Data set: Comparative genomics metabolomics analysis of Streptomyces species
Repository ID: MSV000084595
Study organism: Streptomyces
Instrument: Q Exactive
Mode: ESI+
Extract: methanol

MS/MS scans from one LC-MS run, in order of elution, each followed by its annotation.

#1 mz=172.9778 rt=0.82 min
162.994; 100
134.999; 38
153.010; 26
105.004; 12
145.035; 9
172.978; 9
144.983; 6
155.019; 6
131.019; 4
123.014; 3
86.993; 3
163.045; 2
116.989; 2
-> Not annotated.

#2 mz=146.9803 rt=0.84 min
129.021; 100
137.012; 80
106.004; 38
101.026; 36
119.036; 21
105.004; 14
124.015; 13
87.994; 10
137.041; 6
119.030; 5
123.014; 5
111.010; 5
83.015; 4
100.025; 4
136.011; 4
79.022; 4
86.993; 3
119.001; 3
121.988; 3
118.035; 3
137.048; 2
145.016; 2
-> Unknown.

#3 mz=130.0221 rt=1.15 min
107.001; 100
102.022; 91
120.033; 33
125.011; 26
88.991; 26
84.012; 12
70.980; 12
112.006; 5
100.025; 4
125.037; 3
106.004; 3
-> Unknown.

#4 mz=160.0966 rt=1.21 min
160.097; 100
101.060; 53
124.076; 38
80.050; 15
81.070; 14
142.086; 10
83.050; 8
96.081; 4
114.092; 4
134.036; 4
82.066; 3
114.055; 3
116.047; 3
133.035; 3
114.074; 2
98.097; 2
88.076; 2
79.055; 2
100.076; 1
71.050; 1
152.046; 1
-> Ion C7H14NO3+, likely [M+H]+ of C7H13NO3; structure open. Estimated probability 0.84.
Assigned peaks: 160.097 C7H14NO3+ (precursor) | 142.086 C7H12NO2+ loss of H2O | 124.076 C7H10NO+ loss of 2 H2O | 114.092 C6H12NO+ loss of CH2O2 | 114.055 C5H8NO2+ loss of C2H6O | 101.060 C5H9O2+ loss of C2H5NO | 98.097 C6H12N+ loss of CH2O3 | 96.081 C6H10N+ loss of CH2O2 + H2O | 83.050 C5H7O+ loss of C2H7NO2 | 82.066 C5H8N+ loss of C2H6O3 | 81.070 C6H9+ loss of CH5NO3 | 80.050 C5H6N+ loss of C2H8O3

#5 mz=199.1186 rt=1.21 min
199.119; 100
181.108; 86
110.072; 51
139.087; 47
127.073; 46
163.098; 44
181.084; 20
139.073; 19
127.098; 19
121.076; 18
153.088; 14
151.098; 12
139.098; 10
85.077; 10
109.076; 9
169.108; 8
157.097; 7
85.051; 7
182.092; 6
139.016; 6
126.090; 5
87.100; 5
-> Ion formula C8H15N4O2+; adduct and structure open. Estimated probability 0.99.
Assigned peaks: 199.119 C8H15N4O2+ (precursor) | 182.092 C8H12N3O2+ loss of NH3 | 181.108 C8H13N4O+ loss of H2O | 181.084 C8H11N3O2+• | 169.108 C7H13N4O+ loss of CH2O | 163.098 C8H11N4+ loss of 2 H2O | 157.097 C7H13N2O2+ loss of CH2N2 | 151.098 C7H11N4+ loss of CH4O2 | 139.098 C6H11N4+ loss of C2H4O2 | 139.087 C7H11N2O+ loss of CH4N2O | 127.098 C5H11N4+ loss of C3H4O2 | 121.076 C7H9N2+ loss of CH6N2O2 | 110.072 C5H8N3+ loss of C3H7NO2 | 109.076 C6H9N2+ loss of C2H6N2O2 | 85.077 C4H9N2+

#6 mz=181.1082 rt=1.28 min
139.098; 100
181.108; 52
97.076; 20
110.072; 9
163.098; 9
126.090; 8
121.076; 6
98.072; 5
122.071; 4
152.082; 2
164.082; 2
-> Ion formula C8H13N4O+; adduct and structure open. Estimated probability 1.00.
Assigned peaks: 181.108 C8H13N4O+ (precursor) | 163.098 C8H11N4+ loss of H2O | 139.098 C6H11N4+ loss of C2H2O | 121.076 C7H9N2+ loss of CH4N2O | 110.072 C5H8N3+ loss of C3H5NO | 98.072 C4H8N3+ loss of C4H5NO | 97.076 C5H9N2+ loss of C3H4N2O

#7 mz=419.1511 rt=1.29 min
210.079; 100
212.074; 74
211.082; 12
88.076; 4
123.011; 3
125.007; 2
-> Ion formula C14H31N2O8S2+; adduct and structure open. Likely class: Oxazinanes. Estimated probability 0.97.
Assigned peaks: 212.074 C10H14NO2S+ | 210.079 C7H16NO4S+ | 88.076 C4H10NO+

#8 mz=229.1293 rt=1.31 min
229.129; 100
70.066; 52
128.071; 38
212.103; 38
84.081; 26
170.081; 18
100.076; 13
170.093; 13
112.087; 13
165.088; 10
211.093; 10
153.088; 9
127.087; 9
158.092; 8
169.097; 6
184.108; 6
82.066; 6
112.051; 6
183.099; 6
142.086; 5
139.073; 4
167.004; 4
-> Ion C9H17N4O3+, likely [M+H]+ of C9H16N4O3; structure open. Estimated probability 0.76.
Assigned peaks: 229.129 C9H17N4O3+ (precursor) | 212.103 C9H14N3O3+ loss of NH3 | 184.108 C8H14N3O2+ loss of CH3NO | 170.093 C7H12N3O2+ loss of C2H5NO | 170.081 C8H12NO3+ loss of CH5N3 | 169.097 C8H13N2O2+ loss of CH4N2O | 158.092 C6H12N3O2+ loss of C3H5NO | 142.086 C7H12NO2+ loss of C2H5N3O | 128.071 C6H10NO2+ | 127.087 C6H11N2O+ | 112.087 C5H10N3+ | 112.051 C4H6N3O+ | 100.076 C5H10NO+ | 84.081 C5H10N+ | 82.066 C5H8N+ | 70.066 C4H8N+

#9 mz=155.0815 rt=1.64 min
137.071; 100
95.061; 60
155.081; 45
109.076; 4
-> Ion C7H11N2O2+, likely [M+H]+ of C7H10N2O2; structure open. Estimated probability 1.00.
Assigned peaks: 155.081 C7H11N2O2+ (precursor) | 137.071 C7H9N2O+ loss of H2O | 95.061 C5H7N2+ loss of C2H4O2

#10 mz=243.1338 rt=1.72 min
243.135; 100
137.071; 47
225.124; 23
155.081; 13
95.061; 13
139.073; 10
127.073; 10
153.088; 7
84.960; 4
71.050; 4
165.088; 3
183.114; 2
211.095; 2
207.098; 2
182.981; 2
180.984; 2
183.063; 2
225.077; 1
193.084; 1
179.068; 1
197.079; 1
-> Ion formula C11H19N2O4+; adduct and structure open. Estimated probability 0.99.
Assigned peaks: 243.135 C11H19N2O4+ (precursor) | 225.124 C11H17N2O3+ loss of H2O | 183.114 C9H15N2O2+ loss of C2H4O2 | 155.081 C7H11N2O2+ loss of C4H8O2 | 153.088 C4H13N2O4+ loss of C7H6 | 137.071 C7H9N2O+ | 95.061 C5H7N2+ | 71.050 C4H7O+

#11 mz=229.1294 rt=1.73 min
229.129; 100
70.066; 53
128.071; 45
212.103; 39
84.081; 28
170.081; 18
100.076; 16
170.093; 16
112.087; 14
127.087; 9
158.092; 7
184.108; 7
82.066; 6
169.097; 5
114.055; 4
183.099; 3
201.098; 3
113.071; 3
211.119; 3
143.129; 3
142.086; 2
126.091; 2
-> Ion C9H17N4O3+, likely [M+H]+ of C9H16N4O3; structure open. Estimated probability 0.77.
Assigned peaks: 229.129 C9H17N4O3+ (precursor) | 212.103 C9H14N3O3+ loss of NH3 | 211.119 C9H15N4O2+ loss of H2O | 201.098 C7H13N4O3+ loss of C2H4 | 184.108 C8H14N3O2+ loss of CH3NO | 170.093 C7H12N3O2+ loss of C2H5NO | 170.081 C8H12NO3+ loss of CH5N3 | 169.097 C8H13N2O2+ loss of CH4N2O | 158.092 C6H12N3O2+ loss of C3H5NO | 143.129 C6H15N4+ loss of C3H2O3 | 142.086 C7H12NO2+ loss of C2H5N3O | 128.071 C6H10NO2+ | 127.087 C6H11N2O+ | 126.091 C7H12NO+ | 114.055 C5H8NO2+ | 113.071 C5H9N2O+ | 112.087 C5H10N3+ | 100.076 C5H10NO+ | 84.081 C5H10N+ | 82.066 C5H8N+ | 70.066 C4H8N+

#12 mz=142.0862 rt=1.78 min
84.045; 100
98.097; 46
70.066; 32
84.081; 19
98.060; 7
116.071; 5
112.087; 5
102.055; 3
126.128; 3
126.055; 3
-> Ion formula C7H12NO2+; adduct and structure open. Estimated probability 1.00.
Assigned peaks: 116.071 C5H10NO2+ loss of C2H2 | 98.097 C6H12N+ loss of CO2 | 98.060 C5H8NO+ loss of C2H4O | 84.081 C5H10N+ loss of C2H2O2 | 84.045 C4H6NO+ loss of C3H6O | 70.066 C4H8N+ loss of C3H4O2

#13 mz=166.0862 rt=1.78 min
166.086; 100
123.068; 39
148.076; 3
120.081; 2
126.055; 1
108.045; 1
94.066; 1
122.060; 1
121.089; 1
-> Ion C9H12NO2+, likely [M+H]+ of C9H11NO2; structure open. Estimated probability 0.82.
Assigned peaks: 166.086 C9H12NO2+ (precursor) | 148.076 C9H10NO+ loss of H2O | 123.068 C7H9NO+• | 120.081 C8H10N+ loss of CH2O2

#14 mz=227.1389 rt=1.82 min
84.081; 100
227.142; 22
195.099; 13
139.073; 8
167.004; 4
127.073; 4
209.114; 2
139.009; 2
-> Ion C11H19N2O3+, likely [M+H]+ of C11H18N2O3; structure open. Estimated probability 0.98.
Assigned peaks: 227.142 C11H19N2O3+ (precursor) | 84.081 C5H10N+
Chance of each structure for C11H18N2O3 [M+H]+: 17% CN1CCCC1C(=O)N1CCCC1C(=O)O (in silico) | 3% CN1CCCC1C(=O)C1(C(=O)O)CCCN1 | 80% none of these

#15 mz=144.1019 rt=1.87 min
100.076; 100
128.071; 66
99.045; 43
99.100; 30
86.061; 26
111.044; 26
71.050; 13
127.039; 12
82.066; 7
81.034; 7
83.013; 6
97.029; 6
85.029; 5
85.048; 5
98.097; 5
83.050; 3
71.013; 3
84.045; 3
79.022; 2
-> Ion formula C7H14NO2+; adduct and structure open. Estimated probability 0.99.
Assigned peaks: 128.071 C6H10NO2+ loss of CH4 | 100.076 C5H10NO+ loss of C2H4O | 99.045 C5H7O2+ loss of C2H7N | 98.097 C6H12N+ loss of CH2O2 | 86.061 C4H8NO+ loss of C3H6O | 85.029 C4H5O2+ loss of C3H9N | 82.066 C5H8N+ loss of C2H6O2 | 81.034 C5H5O+ loss of C2H9NO | 71.050 C4H7O+ loss of C3H7NO

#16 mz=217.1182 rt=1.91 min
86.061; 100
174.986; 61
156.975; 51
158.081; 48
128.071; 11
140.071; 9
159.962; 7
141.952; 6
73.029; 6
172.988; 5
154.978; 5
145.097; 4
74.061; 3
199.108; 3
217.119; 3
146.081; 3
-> Ion formula C9H17N2O4+; adduct and structure open. Estimated probability 1.00.
Assigned peaks: 217.119 C9H17N2O4+ (precursor) | 158.081 C7H12NO3+ loss of C2H5NO | 140.071 C7H10NO2+ loss of C2H7NO2 | 128.071 C6H10NO2+ loss of C3H7NO2 | 86.061 C4H8NO+ | 73.029 C3H5O2+

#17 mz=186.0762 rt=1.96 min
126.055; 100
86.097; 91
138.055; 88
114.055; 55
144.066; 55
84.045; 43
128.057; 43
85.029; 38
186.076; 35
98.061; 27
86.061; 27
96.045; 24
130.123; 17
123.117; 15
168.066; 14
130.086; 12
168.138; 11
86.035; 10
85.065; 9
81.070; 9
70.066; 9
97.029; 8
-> Ion C8H12NO4+, likely [M+H-2H2O]+ of C8H15NO6; structure open. Estimated probability 0.88.
Assigned peaks: 186.076 C8H12NO4+ (precursor) | 168.066 C8H10NO3+ loss of H2O | 144.066 C6H10NO3+ loss of C2H2O | 138.055 C7H8NO2+ loss of CH4O2 | 130.086 C6H12NO2+ loss of C2O2 | 126.055 C6H8NO2+ loss of C2H4O2 | 114.055 C5H8NO2+ loss of C3H4O2 | 98.061 C5H8NO+ loss of C3H4O3 | 97.029 C5H5O2+ loss of C3H7NO2 | 96.045 C5H6NO+ loss of C3H6O3 | 86.097 C5H12N+ loss of C3O4 | 86.061 C4H8NO+ | 85.065 C5H9O+ | 85.029 C4H5O2+ | 84.045 C4H6NO+ | 81.070 C6H9+ | 70.066 C4H8N+
Chance of each structure: 23% N-acetylglucosamine, CC(=O)NC1C(O)OC(CO)C(O)C1O as [M+H-2H2O]+ | 18% N-Acetyl-D-Mannosamine, CC(=O)NC(C=O)C(O)C(O)C(O)CO as [M+H-2H2O]+ | 6% CC(=O)NC1C2OCC(O2)C(O)C1O as [M+H-H2O]+ | 3% 2-Acetamidoglucal, CC(=O)NC1=COC(CO)C(O)C1O as [M+H-H2O]+ | 50% none of these

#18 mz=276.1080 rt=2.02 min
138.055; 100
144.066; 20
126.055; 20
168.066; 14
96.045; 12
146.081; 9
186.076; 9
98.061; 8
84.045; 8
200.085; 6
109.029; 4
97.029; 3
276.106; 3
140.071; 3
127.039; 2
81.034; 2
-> Ion formula C11H18NO7+; adduct and structure open. Likely class: Organooxygen compounds. Estimated probability 1.00.
Assigned peaks: 276.106 C11H18NO7+ (precursor) | 186.076 C8H12NO4+ loss of C3H6O3 | 168.066 C8H10NO3+ | 146.081 C6H12NO3+ | 144.066 C6H10NO3+ | 138.055 C7H8NO2+ | 126.055 C6H8NO2+ | 98.061 C5H8NO+ | 96.045 C5H6NO+ | 84.045 C4H6NO+

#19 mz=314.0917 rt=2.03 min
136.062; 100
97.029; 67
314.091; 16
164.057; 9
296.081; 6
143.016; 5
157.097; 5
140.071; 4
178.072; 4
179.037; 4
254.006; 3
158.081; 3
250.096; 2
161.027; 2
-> [M+H]+ of C11H15N5O4S. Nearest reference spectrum 5'-Deoxy-5'-(methylsulfinyl)adenosine, CS(=O)CC1OC(n2cnc3c(N)ncnc32)C(O)C1O; the fit is partial, so an isomer is as likely.
Assigned peaks: 314.091 C11H16N5O4S+ (precursor) | 178.072 C7H8N5O+ | 164.057 C6H6N5O+ | 143.016 C6H7O2S+ | 136.062 C5H6N5+ | 97.029 C5H5O2+

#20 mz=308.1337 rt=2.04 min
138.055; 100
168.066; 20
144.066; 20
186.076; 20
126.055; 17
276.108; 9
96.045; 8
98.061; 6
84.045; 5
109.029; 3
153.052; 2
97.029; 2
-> Ion C12H22NO8+, likely [M+H]+ of C12H21NO8; structure open. Estimated probability 0.99.
Assigned peaks: 276.108 C11H18NO7+ loss of CH4O | 186.076 C8H12NO4+ | 168.066 C8H10NO3+ | 144.066 C6H10NO3+ | 138.055 C7H8NO2+ | 126.055 C6H8NO2+ | 98.061 C5H8NO+ | 96.045 C5H6NO+ | 84.045 C4H6NO+
Chance of each structure for C12H21NO8 [M+H]+: 47% COC1OC(CO)C(O)C(OC(C)C(=O)O)C1NC(C)=O | 53% none of these

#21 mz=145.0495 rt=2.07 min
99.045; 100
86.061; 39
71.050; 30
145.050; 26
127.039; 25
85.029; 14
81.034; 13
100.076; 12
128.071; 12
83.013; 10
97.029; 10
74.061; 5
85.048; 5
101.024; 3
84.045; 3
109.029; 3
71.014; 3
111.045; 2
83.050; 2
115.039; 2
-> Ion formula C6H9O4+; adduct and structure open. Estimated probability 1.00.
Assigned peaks: 145.050 C6H9O4+ (precursor) | 127.039 C6H7O3+ loss of H2O | 99.045 C5H7O2+ loss of CH2O2 | 97.029 C5H5O2+ loss of CH4O2 | 85.029 C4H5O2+ loss of C2H4O2 | 83.013 C4H3O2+ loss of C2H6O2 | 81.034 C5H5O+ loss of CH2O2 + H2O | 71.050 C4H7O+ loss of C2H2O3

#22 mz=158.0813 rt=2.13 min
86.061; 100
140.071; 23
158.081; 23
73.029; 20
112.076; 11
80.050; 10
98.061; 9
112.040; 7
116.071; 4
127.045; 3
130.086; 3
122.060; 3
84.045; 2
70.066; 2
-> Ion formula C7H12NO3+; adduct and structure open. Estimated probability 1.00.
Assigned peaks: 158.081 C7H12NO3+ (precursor) | 140.071 C7H10NO2+ loss of H2O | 112.076 C6H10NO+ loss of CH2O2 | 112.040 C5H6NO2+ loss of C2H6O | 98.061 C5H8NO+ loss of C2H4O2 | 86.061 C4H8NO+ loss of C3H4O2 | 80.050 C5H6N+ loss of C2H6O3 | 73.029 C3H5O2+ loss of C4H7NO

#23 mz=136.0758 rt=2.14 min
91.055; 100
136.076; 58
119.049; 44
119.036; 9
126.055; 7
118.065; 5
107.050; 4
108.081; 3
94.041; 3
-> Ion formula C8H10NO+; adduct and structure open. Possibly formed in the source. Estimated probability 1.00.
Assigned peaks: 136.076 C8H10NO+ (precursor) | 119.049 C8H7O+ loss of NH3 | 118.065 C8H8N+ loss of H2O | 91.055 C7H7+ loss of CH3NO

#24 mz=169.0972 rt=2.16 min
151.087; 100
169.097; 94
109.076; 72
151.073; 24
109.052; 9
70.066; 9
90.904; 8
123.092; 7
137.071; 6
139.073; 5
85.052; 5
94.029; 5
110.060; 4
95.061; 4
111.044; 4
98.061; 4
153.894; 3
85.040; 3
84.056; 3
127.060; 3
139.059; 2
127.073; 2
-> Ion C8H13N2O2+, likely [M+H]+ of C8H12N2O2; structure open. Estimated probability 0.81.
Assigned peaks: 169.097 C8H13N2O2+ (precursor) | 151.087 C8H11N2O+ loss of H2O | 137.071 C7H9N2O+ loss of CH4O | 123.092 C7H11N2+ loss of CH2O2 | 110.060 C6H8NO+ loss of C2H5NO | 109.076 C6H9N2+ loss of C2H4O2 | 95.061 C5H7N2+ loss of C3H6O2 | 94.029 C5H4NO+ loss of C3H9NO | 70.066 C4H8N+ loss of C4H5NO2

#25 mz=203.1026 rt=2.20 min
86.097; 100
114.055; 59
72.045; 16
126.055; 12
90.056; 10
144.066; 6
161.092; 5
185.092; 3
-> Ion C8H15N2O4+, likely [M+H]+ of C8H14N2O4; structure open. Likely class: Carboxylic acids and derivatives. Estimated probability 0.97.
Assigned peaks: 161.092 C6H13N2O3+ loss of C2H2O | 144.066 C6H10NO3+ loss of C2H5NO | 126.055 C6H8NO2+ loss of C2H7NO2 | 114.055 C5H8NO2+ loss of C3H7NO2 | 90.056 C3H8NO2+ | 86.097 C5H12N+ | 72.045 C3H6NO+
Chance of each structure for C8H14N2O4 [M+H]+: 8% 3-(3-acetamidopropanoylamino)propanoic acid, CC(=O)NCCC(=O)NCCC(=O)O | 5% 2-[[(2S)-2-acetamidopropanoyl]amino]propanoic acid, CC(=O)NC(C)C(=O)NC(C)C(=O)O | 4% 2-(3-acetamidopropanoylamino)propanoic acid, CC(=O)NCCC(=O)NC(C)C(=O)O (in silico) | 83% none of these
